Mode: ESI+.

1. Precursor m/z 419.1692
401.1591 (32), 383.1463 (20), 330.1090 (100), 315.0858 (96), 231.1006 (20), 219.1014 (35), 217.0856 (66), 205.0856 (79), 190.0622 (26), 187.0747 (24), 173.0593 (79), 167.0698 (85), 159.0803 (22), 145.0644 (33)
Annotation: Level 3: C22H26O8 | [M+H]+ | syringaresinol or isomer | COc1cc(C2OCC3C(c4cc(OC)c(O)c(OC)c4)OCC23)cc(OC)c1O. (Furanoid lignans). tR 3.1 min.
Peak assignments: 145.0644 C10H9O+; 159.0803 C11H11O+; 167.0698 C9H11O3+; 173.0593 C11H9O2+; 187.0747 C12H11O2+; 190.0622 C11H10O3+•; 205.0856 C12H13O3+; 217.0856 C13H13O3+; 315.0858 C17H15O6+; 330.1090 C18H18O6+•

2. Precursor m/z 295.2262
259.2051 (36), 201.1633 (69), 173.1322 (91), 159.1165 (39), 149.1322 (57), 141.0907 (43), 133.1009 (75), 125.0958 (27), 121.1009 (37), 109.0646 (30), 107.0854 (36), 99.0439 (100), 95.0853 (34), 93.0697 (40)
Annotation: Ion formula C18H31O3+; adduct and structure open. Estimated probability 1.00. tR 3.2 min.
Peak assignments: 93.0697 C7H9+; 95.0853 C7H11+; 99.0439 C5H7O2+; 107.0854 C8H11+; 109.0646 C7H9O+; 121.1009 C9H13+; 133.1009 C10H13+; 141.0907 C8H13O2+; 149.1322 C11H17+; 159.1165 C12H15+; 201.1633 C15H21+ loss of C3H10O3; 259.2051 C18H27O+ loss of 2 H2O

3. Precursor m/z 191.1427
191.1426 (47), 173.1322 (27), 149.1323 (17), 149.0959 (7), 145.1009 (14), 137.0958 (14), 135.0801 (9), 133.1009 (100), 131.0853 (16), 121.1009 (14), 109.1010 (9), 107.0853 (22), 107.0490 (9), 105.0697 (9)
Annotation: Ion formula C13H19O+; adduct and structure open. Estimated probability 1.00. tR 3.0 min.
Peak assignments: 105.0697 C8H9+ loss of C5H10O; 107.0490 C7H7O+ loss of C6H12; 107.0853 C8H11+ loss of C5H8O; 109.1010 C8H13+ loss of C5H6O; 121.1009 C9H13+ loss of C4H6O; 131.0853 C10H11+ loss of C3H8O; 133.1009 C10H13+ loss of C3H6O; 135.0801 C9H11O+ loss of C4H8; 137.0958 C9H13O+ loss of C4H6; 145.1009 C11H13+ loss of C2H6O; 149.0959 C10H13O+ loss of C3H6; 149.1323 C11H17+ loss of C2H2O; 173.1322 C13H17+ loss of H2O; 191.1426 C13H19O+ (precursor)

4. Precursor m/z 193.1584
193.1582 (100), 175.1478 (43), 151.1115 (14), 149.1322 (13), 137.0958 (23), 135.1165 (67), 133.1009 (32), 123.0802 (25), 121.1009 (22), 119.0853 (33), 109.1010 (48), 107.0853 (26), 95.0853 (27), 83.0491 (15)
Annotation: Ion formula C13H21O+; adduct and structure open. Estimated probability 1.00. tR 3.1 min.
Peak assignments: 83.0491 C5H7O+; 95.0853 C7H11+ loss of C6H10O; 107.0853 C8H11+ loss of C5H10O; 109.1010 C8H13+ loss of C5H8O; 119.0853 C9H11+ loss of C4H10O; 121.1009 C9H13+ loss of C4H8O; 123.0802 C8H11O+ loss of C5H10; 133.1009 C10H13+ loss of C3H8O; 135.1165 C10H15+ loss of C3H6O; 137.0958 C9H13O+ loss of C4H8; 149.1322 C11H17+ loss of C2H4O; 151.1115 C10H15O+ loss of C3H6; 175.1478 C13H19+ loss of H2O; 193.1582 C13H21O+ (precursor)

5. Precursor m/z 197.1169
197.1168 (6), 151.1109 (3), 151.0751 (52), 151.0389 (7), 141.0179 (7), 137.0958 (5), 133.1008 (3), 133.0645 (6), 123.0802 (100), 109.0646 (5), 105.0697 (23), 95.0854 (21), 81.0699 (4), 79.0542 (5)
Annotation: Ion formula C11H17O3+; adduct and structure open. Estimated probability 1.00. tR 3.0 min.
Peak assignments: 79.0542 C6H7+; 95.0854 C7H11+; 105.0697 C8H9+ loss of C3H8O3; 109.0646 C7H9O+ loss of C4H8O2; 123.0802 C8H11O+ loss of C3H6O2; 133.0645 C9H9O+ loss of C2H8O2; 137.0958 C9H13O+ loss of C2H4O2; 151.0751 C9H11O2+ loss of C2H6O; 197.1168 C11H17O3+ (precursor)

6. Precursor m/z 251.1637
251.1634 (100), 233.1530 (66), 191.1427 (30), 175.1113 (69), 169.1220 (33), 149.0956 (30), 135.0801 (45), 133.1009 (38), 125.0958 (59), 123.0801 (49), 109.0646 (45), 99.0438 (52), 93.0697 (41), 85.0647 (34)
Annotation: C15H23O3+; most likely C15H22O3 as [M+H]+. No structure assigned. Estimated probability 0.80. tR 3.1 min.
Peak assignments: 85.0647 C5H9O+; 93.0697 C7H9+; 99.0438 C5H7O2+; 109.0646 C7H9O+; 123.0801 C8H11O+; 133.1009 C10H13+; 135.0801 C9H11O+; 149.0956 C10H13O+; 169.1220 C10H17O2+ loss of C5H6O; 175.1113 C12H15O+ loss of C3H8O2; 191.1427 C13H19O+ loss of C2H4O2; 233.1530 C15H21O2+ loss of H2O; 251.1634 C15H23O3+ (precursor)

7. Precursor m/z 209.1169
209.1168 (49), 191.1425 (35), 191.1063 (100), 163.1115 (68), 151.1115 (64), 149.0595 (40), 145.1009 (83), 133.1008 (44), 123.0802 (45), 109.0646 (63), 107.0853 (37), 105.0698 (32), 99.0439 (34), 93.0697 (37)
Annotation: Ion formula C12H17O3+; adduct and structure open. Estimated probability 1.00. tR 3.4 min.
Peak assignments: 93.0697 C7H9+; 99.0439 C5H7O2+; 105.0698 C8H9+; 107.0853 C8H11+; 109.0646 C7H9O+; 123.0802 C8H11O+ loss of C4H6O2; 133.1008 C10H13+ loss of C2H4O3; 145.1009 C11H13+ loss of CH2O2 + H2O; 149.0595 C9H9O2+ loss of C3H8O; 151.1115 C10H15O+ loss of C2H2O2; 163.1115 C11H15O+ loss of CH2O2; 191.1063 C12H15O2+ loss of H2O; 209.1168 C12H17O3+ (precursor)

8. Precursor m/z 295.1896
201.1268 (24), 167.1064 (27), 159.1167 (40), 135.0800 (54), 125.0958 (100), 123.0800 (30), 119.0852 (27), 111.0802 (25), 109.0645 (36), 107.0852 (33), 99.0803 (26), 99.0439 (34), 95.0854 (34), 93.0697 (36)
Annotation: C17H27O4+; most likely C17H26O4 as [M+H]+. No structure assigned. Estimated probability 0.81. tR 3.2 min.
Peak assignments: 93.0697 C7H9+; 95.0854 C7H11+; 99.0439 C5H7O2+; 99.0803 C6H11O+; 107.0852 C8H11+; 109.0645 C7H9O+; 111.0802 C7H11O+; 119.0852 C9H11+; 123.0800 C8H11O+; 135.0800 C9H11O+; 159.1167 C12H15+; 167.1064 C10H15O2+; 201.1268 C14H17O+ loss of C3H10O3

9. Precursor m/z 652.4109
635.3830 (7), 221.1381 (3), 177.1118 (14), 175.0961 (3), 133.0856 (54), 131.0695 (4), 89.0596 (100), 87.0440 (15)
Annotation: [M+NH4]+ of C28H58O15. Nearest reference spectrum HO-PEG14-OH, OCCOCCOCCOCCOCCOCCOCCOCCOCCOCCOCCOCCOCCOCCO; the fit is partial, so an isomer is as likely. tR 3.0 min.
Peak assignments: 87.0440 C4H7O2+; 89.0596 C4H9O2+; 131.0695 C6H11O3+; 133.0856 C6H13O3+; 175.0961 C8H15O4+; 177.1118 C8H17O4+; 221.1381 C10H21O5+

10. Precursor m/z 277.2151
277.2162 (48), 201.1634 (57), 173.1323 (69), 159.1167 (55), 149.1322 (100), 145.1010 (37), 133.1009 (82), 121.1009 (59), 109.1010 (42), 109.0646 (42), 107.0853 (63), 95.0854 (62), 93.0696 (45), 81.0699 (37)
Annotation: Ion formula C18H29O2+; adduct and structure open. Estimated probability 1.00. tR 3.3 min.
Peak assignments: 81.0699 C6H9+; 93.0696 C7H9+; 95.0854 C7H11+; 107.0853 C8H11+; 109.0646 C7H9O+; 109.1010 C8H13+; 121.1009 C9H13+; 133.1009 C10H13+; 145.1010 C11H13+; 149.1322 C11H17+; 159.1167 C12H15+; 173.1323 C13H17+; 201.1634 C15H21+ loss of C3H8O2; 277.2162 C18H29O2+ (precursor)

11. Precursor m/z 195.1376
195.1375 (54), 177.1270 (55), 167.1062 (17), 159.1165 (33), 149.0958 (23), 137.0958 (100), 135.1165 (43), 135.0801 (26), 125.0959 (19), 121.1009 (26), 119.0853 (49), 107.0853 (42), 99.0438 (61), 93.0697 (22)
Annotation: Ion formula C12H19O2+; adduct and structure open. Estimated probability 1.00. tR 3.1 min.
Peak assignments: 93.0697 C7H9+; 99.0438 C5H7O2+ loss of C7H12; 107.0853 C8H11+ loss of C4H8O2; 119.0853 C9H11+ loss of C3H8O2; 121.1009 C9H13+ loss of C3H6O2; 135.0801 C9H11O+ loss of C3H8O; 135.1165 C10H15+ loss of C2H4O2; 137.0958 C9H13O+ loss of C3H6O; 149.0958 C10H13O+ loss of C2H6O; 159.1165 C12H15+ loss of 2 H2O; 167.1062 C10H15O2+ loss of C2H4; 177.1270 C12H17O+ loss of H2O; 195.1375 C12H19O2+ (precursor)

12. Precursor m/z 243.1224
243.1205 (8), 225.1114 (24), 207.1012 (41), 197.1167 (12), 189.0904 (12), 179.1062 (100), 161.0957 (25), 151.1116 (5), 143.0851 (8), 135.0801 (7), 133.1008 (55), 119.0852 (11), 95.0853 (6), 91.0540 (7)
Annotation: C12H19O5+; most likely C12H18O5 as [M+H]+. No structure assigned. Estimated probability 0.83. tR 3.2 min.
Peak assignments: 91.0540 C7H7+; 95.0853 C7H11+; 119.0852 C9H11+; 133.1008 C10H13+; 135.0801 C9H11O+; 143.0851 C11H11+; 151.1116 C10H15O+ loss of C2H4O4; 161.0957 C11H13O+ loss of CH6O4; 179.1062 C11H15O2+ loss of CH2O2 + H2O; 189.0904 C12H13O2+ loss of 3 H2O; 197.1167 C11H17O3+ loss of CH2O2; 207.1012 C12H15O3+ loss of 2 H2O; 225.1114 C12H17O4+ loss of H2O; 243.1205 C12H19O5+ (precursor)

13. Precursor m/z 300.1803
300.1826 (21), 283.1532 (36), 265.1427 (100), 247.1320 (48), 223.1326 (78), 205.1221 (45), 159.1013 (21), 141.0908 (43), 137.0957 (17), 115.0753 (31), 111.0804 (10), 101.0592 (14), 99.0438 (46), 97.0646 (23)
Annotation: C15H26NO5+; most likely C15H22O5 as [M+NH4]+. No structure assigned. Estimated probability 0.85. tR 3.4 min.
Peak assignments: 97.0646 C6H9O+; 99.0438 C5H7O2+; 101.0592 C5H9O2+; 111.0804 C7H11O+; 115.0753 C6H11O2+; 137.0957 C9H13O+; 141.0908 C8H13O2+; 159.1013 C8H15O3+; 205.1221 C13H17O2+ loss of C2H9NO3; 223.1326 C13H19O3+ loss of C2H7NO2; 247.1320 C15H19O3+ loss of 2 H2O + NH3; 265.1427 C15H21O4+ loss of H2O + NH3; 283.1532 C15H23O5+ loss of NH3; 300.1826 C15H26NO5+ (precursor)

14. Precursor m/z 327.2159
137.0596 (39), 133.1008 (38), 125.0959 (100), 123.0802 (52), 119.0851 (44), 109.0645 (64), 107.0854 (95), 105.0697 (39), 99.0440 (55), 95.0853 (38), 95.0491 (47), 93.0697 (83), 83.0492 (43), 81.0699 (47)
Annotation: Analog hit: Sterebin A | CC(=O)C=CC1C(C)(O)C(O)C(O)C2C(C)(C)CCCC21C | [M+H]+ | delta +15.9949 | +O. 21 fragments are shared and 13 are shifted. So [M+H]+ of C18H30O5. The scaffold is a hypothesis. tR 3.3 min.
Peak assignments: 81.0699 C6H9+; 83.0492 C5H7O+; 93.0697 C7H9+; 95.0491 C6H7O+; 95.0853 C7H11+; 99.0440 C5H7O2+; 105.0697 C8H9+; 107.0854 C8H11+; 109.0645 C7H9O+; 119.0851 C9H11+; 123.0802 C8H11O+; 133.1008 C10H13+; 137.0596 C8H9O2+

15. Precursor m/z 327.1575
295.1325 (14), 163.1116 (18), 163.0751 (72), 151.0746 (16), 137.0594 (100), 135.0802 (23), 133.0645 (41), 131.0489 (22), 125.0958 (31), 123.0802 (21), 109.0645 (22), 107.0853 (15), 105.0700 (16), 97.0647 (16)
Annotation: Ion formula C20H23O4+; adduct and structure open. Estimated probability 1.00. tR 3.0 min.
Structure candidates for C20H26O6 [M+H-2H2O]+, most likely first: Secoisolariciresinol, COc1cc(CC(CO)C(CO)Cc2ccc(O)c(OC)c2)ccc1O: 30%; not listed: 70%
Peak assignments: 97.0647 C6H9O+; 105.0700 C8H9+; 107.0853 C8H11+; 109.0645 C7H9O+; 123.0802 C8H11O+; 131.0489 C9H7O+; 133.0645 C9H9O+; 135.0802 C9H11O+; 137.0594 C8H9O2+; 151.0746 C9H11O2+; 163.0751 C10H11O2+; 163.1116 C11H15O+; 295.1325 C19H19O3+ loss of CH4O

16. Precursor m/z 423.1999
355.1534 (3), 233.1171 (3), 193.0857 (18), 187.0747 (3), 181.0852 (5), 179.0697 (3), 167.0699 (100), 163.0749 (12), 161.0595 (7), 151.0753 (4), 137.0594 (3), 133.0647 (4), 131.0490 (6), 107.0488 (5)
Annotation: Ion formula C22H31O8+; adduct and structure open. Class: Dibenzylbutane lignans. Estimated probability 1.00. tR 3.0 min.
Peak assignments: 107.0488 C7H7O+; 131.0490 C9H7O+; 133.0647 C9H9O+; 161.0595 C10H9O2+; 163.0749 C10H11O2+; 167.0699 C9H11O3+; 181.0852 C10H13O3+; 193.0857 C11H13O3+

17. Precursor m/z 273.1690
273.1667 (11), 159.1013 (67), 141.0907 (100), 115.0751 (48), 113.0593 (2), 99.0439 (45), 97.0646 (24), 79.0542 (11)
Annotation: Ion formula probably C14H25O5+. Another ion of the same compound would help confirm this. Estimated probability 0.85. tR 3.4 min.
Peak assignments: 79.0542 C6H7+; 97.0646 C6H9O+; 99.0439 C5H7O2+; 115.0751 C6H11O2+; 141.0907 C8H13O2+; 159.1013 C8H15O3+; 273.1667 C14H25O5+ (precursor)

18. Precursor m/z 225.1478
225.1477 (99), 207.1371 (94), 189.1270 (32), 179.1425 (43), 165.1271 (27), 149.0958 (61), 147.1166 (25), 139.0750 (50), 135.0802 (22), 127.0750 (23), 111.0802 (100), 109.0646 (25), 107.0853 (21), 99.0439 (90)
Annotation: C13H21O3+; most likely C13H20O3 as [M+H]+. No structure assigned. Estimated probability 0.88. tR 3.4 min.
Peak assignments: 99.0439 C5H7O2+; 107.0853 C8H11+; 109.0646 C7H9O+; 111.0802 C7H11O+; 127.0750 C7H11O2+ loss of C6H10O; 135.0802 C9H11O+ loss of C4H10O2; 139.0750 C8H11O2+ loss of C5H10O; 147.1166 C11H15+ loss of C2H6O3; 149.0958 C10H13O+ loss of C3H8O2; 165.1271 C11H17O+ loss of C2H4O2; 179.1425 C12H19O+ loss of CH2O2; 189.1270 C13H17O+ loss of 2 H2O; 207.1371 C13H19O2+ loss of H2O; 225.1477 C13H21O3+ (precursor)

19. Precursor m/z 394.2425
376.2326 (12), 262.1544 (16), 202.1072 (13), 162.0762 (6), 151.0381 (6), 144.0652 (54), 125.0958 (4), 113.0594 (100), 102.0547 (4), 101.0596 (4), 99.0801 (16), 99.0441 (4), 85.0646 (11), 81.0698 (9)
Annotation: The ion is best explained as C18H36NO8+. tR 3.2 min.
Peak assignments: 81.0698 C6H9+; 85.0646 C5H9O+; 99.0441 C5H7O2+; 99.0801 C6H11O+; 113.0594 C6H9O2+; 144.0652 C6H10NO3+; 151.0381 C8H7O3+; 162.0762 C6H12NO4+; 202.1072 C9H16NO4+; 376.2326 C18H34NO7+ loss of H2O

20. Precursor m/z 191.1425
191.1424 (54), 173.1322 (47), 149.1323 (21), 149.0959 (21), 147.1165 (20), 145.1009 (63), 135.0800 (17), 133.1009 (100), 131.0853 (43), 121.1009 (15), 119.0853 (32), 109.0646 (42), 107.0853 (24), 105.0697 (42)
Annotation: Ion formula C13H19O+; adduct and structure open. Estimated probability 1.00. tR 3.4 min.
Peak assignments: 105.0697 C8H9+ loss of C5H10O; 107.0853 C8H11+ loss of C5H8O; 109.0646 C7H9O+ loss of C6H10; 119.0853 C9H11+ loss of C4H8O; 121.1009 C9H13+ loss of C4H6O; 131.0853 C10H11+ loss of C3H8O; 133.1009 C10H13+ loss of C3H6O; 135.0800 C9H11O+ loss of C4H8; 145.1009 C11H13+ loss of C2H6O; 147.1165 C11H15+ loss of C2H4O; 149.0959 C10H13O+ loss of C3H6; 149.1323 C11H17+ loss of C2H2O; 173.1322 C13H17+ loss of H2O; 191.1424 C13H19O+ (precursor)

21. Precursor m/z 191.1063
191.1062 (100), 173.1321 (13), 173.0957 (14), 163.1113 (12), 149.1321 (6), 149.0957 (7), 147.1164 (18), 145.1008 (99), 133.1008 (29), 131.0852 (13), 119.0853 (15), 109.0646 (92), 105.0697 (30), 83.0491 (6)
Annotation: Ion formula C12H15O2+; adduct and structure open. Estimated probability 1.00. tR 3.4 min.
Peak assignments: 83.0491 C5H7O+; 105.0697 C8H9+ loss of C4H6O2; 109.0646 C7H9O+ loss of C5H6O; 119.0853 C9H11+ loss of C3H4O2; 131.0852 C10H11+ loss of C2H4O2; 133.1008 C10H13+ loss of C2H2O2; 145.1008 C11H13+ loss of CH2O2; 147.1164 C11H15+ loss of CO2; 149.0957 C10H13O+ loss of C2H2O; 163.1113 C11H15O+ loss of CO; 173.0957 C12H13O+ loss of H2O; 191.1062 C12H15O2+ (precursor)

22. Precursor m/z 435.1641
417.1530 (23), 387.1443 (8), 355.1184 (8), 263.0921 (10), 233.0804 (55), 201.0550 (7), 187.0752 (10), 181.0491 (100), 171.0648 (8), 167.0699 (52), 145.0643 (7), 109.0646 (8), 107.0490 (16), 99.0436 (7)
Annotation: C22H27O9+; most likely C22H26O9 as [M+H]+. No structure assigned. Class: Furanoid lignans. Estimated probability 0.94. tR 3.3 min.
Structure candidates for C22H26O9 [M+H]+, most likely first: Ciwujiatone, COc1cc(C(=O)C2COC(c3cc(OC)c(O)c(OC)c3)C2CO)cc(OC)c1O: 45%; not listed: 55%
Peak assignments: 99.0436 C5H7O2+; 107.0490 C7H7O+; 109.0646 C7H9O+; 145.0643 C10H9O+; 167.0699 C9H11O3+; 171.0648 C8H11O4+; 181.0491 C9H9O4+; 187.0752 C12H11O2+; 201.0550 C12H9O3+; 233.0804 C13H13O4+; 387.1443 C21H23O7+ loss of CH4O2; 417.1530 C22H25O8+ loss of H2O

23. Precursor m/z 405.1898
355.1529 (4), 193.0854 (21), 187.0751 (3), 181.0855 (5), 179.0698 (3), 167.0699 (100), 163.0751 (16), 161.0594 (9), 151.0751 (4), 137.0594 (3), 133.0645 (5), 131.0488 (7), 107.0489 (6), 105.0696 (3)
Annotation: Ion formula C22H29O7+; adduct and structure open. Estimated probability 1.00. tR 3.1 min.
Peak assignments: 107.0489 C7H7O+; 131.0488 C9H7O+; 133.0645 C9H9O+; 161.0594 C10H9O2+; 163.0751 C10H11O2+; 167.0699 C9H11O3+; 181.0855 C10H13O3+; 193.0854 C11H13O3+

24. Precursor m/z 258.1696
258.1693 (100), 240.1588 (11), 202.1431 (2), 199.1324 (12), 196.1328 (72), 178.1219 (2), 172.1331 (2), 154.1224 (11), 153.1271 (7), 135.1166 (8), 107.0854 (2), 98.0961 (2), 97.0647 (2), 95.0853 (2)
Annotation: C13H24NO4+; most likely C13H23NO4 as [M+H]+. No structure assigned. Estimated probability 0.86. tR 3.1 min.
Peak assignments: 135.1166 C10H15+; 153.1271 C10H17O+; 154.1224 C9H16NO+; 196.1328 C11H18NO2+ loss of C2H6O2; 199.1324 C11H19O3+ loss of C2H5NO; 240.1588 C13H22NO3+ loss of H2O; 258.1693 C13H24NO4+ (precursor)

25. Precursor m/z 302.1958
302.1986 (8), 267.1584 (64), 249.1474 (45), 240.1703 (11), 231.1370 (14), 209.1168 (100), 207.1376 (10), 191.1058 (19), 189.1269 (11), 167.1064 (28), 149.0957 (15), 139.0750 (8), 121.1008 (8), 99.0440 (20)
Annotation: Ion formula C15H28NO5+; adduct and structure open. Estimated probability 1.00. tR 3.2 min.
Peak assignments: 99.0440 C5H7O2+; 121.1008 C9H13+; 139.0750 C8H11O2+; 149.0957 C10H13O+; 167.1064 C10H15O2+; 189.1269 C13H17O+; 191.1058 C12H15O2+; 207.1376 C13H19O2+ loss of C2H9NO3; 209.1168 C12H17O3+ loss of C3H11NO2; 231.1370 C15H19O2+ loss of H9NO3; 249.1474 C15H21O3+ loss of 2 H2O + NH3; 267.1584 C15H23O4+ loss of H2O + NH3; 302.1986 C15H28NO5+ (precursor)

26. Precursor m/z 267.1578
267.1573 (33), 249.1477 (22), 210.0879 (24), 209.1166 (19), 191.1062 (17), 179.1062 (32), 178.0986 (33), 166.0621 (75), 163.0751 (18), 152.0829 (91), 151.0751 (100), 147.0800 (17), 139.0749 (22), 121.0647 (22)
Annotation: Ion formula C15H23O4+; adduct and structure open. Estimated probability 1.00. tR 3.5 min.
Peak assignments: 121.0647 C8H9O+; 139.0749 C8H11O2+; 147.0800 C10H11O+; 151.0751 C9H11O2+; 152.0829 C9H12O2+•; 163.0751 C10H11O2+; 166.0621 C9H10O3+•; 178.0986 C11H14O2+•; 179.1062 C11H15O2+ loss of C4H8O2; 191.1062 C12H15O2+ loss of C3H8O2; 209.1166 C12H17O3+ loss of C3H6O; 210.0879 C11H14O4+•; 249.1477 C15H21O3+ loss of H2O; 267.1573 C15H23O4+ (precursor)

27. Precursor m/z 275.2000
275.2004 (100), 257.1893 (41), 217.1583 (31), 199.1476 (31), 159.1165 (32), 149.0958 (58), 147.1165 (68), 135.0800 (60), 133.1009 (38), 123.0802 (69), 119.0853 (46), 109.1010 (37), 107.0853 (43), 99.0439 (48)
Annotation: Ion formula C18H27O2+; adduct and structure open. Estimated probability 1.00. tR 3.4 min.
Peak assignments: 99.0439 C5H7O2+; 107.0853 C8H11+; 109.1010 C8H13+; 119.0853 C9H11+; 123.0802 C8H11O+; 133.1009 C10H13+; 135.0800 C9H11O+; 147.1165 C11H15+; 149.0958 C10H13O+; 159.1165 C12H15+; 199.1476 C15H19+ loss of C3H8O2; 217.1583 C15H21O+ loss of C3H6O; 257.1893 C18H25O+ loss of H2O; 275.2004 C18H27O2+ (precursor)

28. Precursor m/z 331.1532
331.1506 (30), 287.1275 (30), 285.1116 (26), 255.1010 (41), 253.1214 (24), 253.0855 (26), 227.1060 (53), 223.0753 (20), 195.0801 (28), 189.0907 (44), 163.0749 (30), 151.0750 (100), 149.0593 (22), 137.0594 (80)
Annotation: Ion formula C19H23O5+; adduct and structure open. Estimated probability 1.00. tR 3.4 min.
Peak assignments: 137.0594 C8H9O2+; 149.0593 C9H9O2+; 151.0750 C9H11O2+; 163.0749 C10H11O2+; 189.0907 C12H13O2+; 195.0801 C14H11O+; 227.1060 C15H15O2+; 253.0855 C16H13O3+ loss of C3H10O2; 253.1214 C17H17O2+ loss of C2H6O3; 255.1010 C16H15O3+ loss of C3H8O2; 285.1116 C17H17O4+ loss of C2H6O; 287.1275 C17H19O4+ loss of C2H4O; 331.1506 C19H23O5+ (precursor)

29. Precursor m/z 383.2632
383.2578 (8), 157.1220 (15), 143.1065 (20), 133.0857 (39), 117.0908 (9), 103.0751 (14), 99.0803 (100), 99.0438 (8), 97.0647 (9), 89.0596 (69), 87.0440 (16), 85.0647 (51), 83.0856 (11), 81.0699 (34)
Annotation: C18H39O8+; most likely C18H38O8 as [M+H]+. No structure assigned. Class: Organooxygen compounds. Estimated probability 0.93. tR 3.3 min.
Peak assignments: 81.0699 C6H9+; 83.0856 C6H11+; 85.0647 C5H9O+; 87.0440 C4H7O2+; 89.0596 C4H9O2+; 97.0647 C6H9O+; 99.0438 C5H7O2+; 99.0803 C6H11O+; 103.0751 C5H11O2+; 117.0908 C6H13O2+; 133.0857 C6H13O3+; 143.1065 C8H15O2+; 157.1220 C9H17O2+

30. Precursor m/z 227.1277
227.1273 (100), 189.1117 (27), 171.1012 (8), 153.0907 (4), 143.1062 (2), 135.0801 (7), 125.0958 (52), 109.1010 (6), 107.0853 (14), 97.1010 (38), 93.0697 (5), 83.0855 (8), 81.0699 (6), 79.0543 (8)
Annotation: Ion formula C12H19O4+; adduct and structure open. May be an in-source fragment. Estimated probability 1.00. tR 3.0 min.
Peak assignments: 79.0543 C6H7+; 81.0699 C6H9+; 83.0855 C6H11+; 93.0697 C7H9+; 97.1010 C7H13+; 107.0853 C8H11+; 109.1010 C8H13+; 135.0801 C9H11O+ loss of C3H8O3; 143.1062 C8H15O2+ loss of C4H4O2; 153.0907 C9H13O2+ loss of C3H6O2; 171.1012 C9H15O3+ loss of C3H4O; 189.1117 C9H17O4+ loss of C3H2; 227.1273 C12H19O4+ (precursor)

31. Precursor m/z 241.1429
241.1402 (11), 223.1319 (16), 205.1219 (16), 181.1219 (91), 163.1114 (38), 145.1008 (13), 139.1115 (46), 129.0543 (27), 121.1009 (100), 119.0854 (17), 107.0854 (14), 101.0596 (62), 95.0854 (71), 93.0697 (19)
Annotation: Ion formula C13H21O4+; adduct and structure open. Estimated probability 0.99. tR 3.3 min.
Peak assignments: 93.0697 C7H9+; 95.0854 C7H11+; 101.0596 C5H9O2+; 107.0854 C8H11+; 119.0854 C9H11+; 121.1009 C9H13+; 129.0543 C6H9O3+; 139.1115 C9H15O+; 145.1008 C11H13+ loss of C2H8O4; 163.1114 C11H15O+ loss of C2H6O3; 181.1219 C11H17O2+ loss of C2H4O2; 205.1219 C13H17O2+ loss of 2 H2O; 223.1319 C13H19O3+ loss of H2O; 241.1402 C13H21O4+ (precursor)

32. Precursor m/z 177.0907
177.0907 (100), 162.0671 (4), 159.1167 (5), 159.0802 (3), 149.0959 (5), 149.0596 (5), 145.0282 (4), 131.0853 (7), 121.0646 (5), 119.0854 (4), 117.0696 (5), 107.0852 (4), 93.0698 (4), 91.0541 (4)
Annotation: Ion formula C11H13O2+; adduct and structure open. Estimated probability 0.99. tR 3.1 min.
Peak assignments: 91.0541 C7H7+ loss of C4H6O2; 93.0698 C7H9+ loss of C4H4O2; 107.0852 C8H11+ loss of C3H2O2; 117.0696 C9H9+ loss of C2H4O2; 119.0854 C9H11+ loss of C2H2O2; 121.0646 C8H9O+ loss of C3H4O; 131.0853 C10H11+ loss of CH2O2; 149.0596 C9H9O2+ loss of C2H4; 149.0959 C10H13O+ loss of CO; 159.0802 C11H11O+ loss of H2O; 162.0671 C10H10O2+•; 177.0907 C11H13O2+ (precursor)

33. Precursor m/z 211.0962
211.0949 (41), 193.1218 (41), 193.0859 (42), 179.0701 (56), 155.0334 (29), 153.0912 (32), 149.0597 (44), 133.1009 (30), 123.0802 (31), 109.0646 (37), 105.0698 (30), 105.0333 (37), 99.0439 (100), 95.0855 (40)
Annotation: Ion formula C11H15O4+; adduct and structure open. Estimated probability 1.00. tR 3.3 min.
Peak assignments: 95.0855 C7H11+; 99.0439 C5H7O2+; 105.0333 C7H5O+; 105.0698 C8H9+; 109.0646 C7H9O+; 123.0802 C8H11O+ loss of C3H4O3; 133.1009 C10H13+ loss of CH2O4; 149.0597 C9H9O2+ loss of C2H6O2; 153.0912 C9H13O2+ loss of C2H2O2; 155.0334 C7H7O4+ loss of C4H8; 179.0701 C10H11O3+ loss of CH4O; 193.0859 C11H13O3+ loss of H2O; 211.0949 C11H15O4+ (precursor)

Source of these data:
Study organism: Homo sapiens
Mass spectrometer: Q Exactive
Extract: ethanol
Setting: house
Material: surface swab
Dataset: Homechem LCMS data
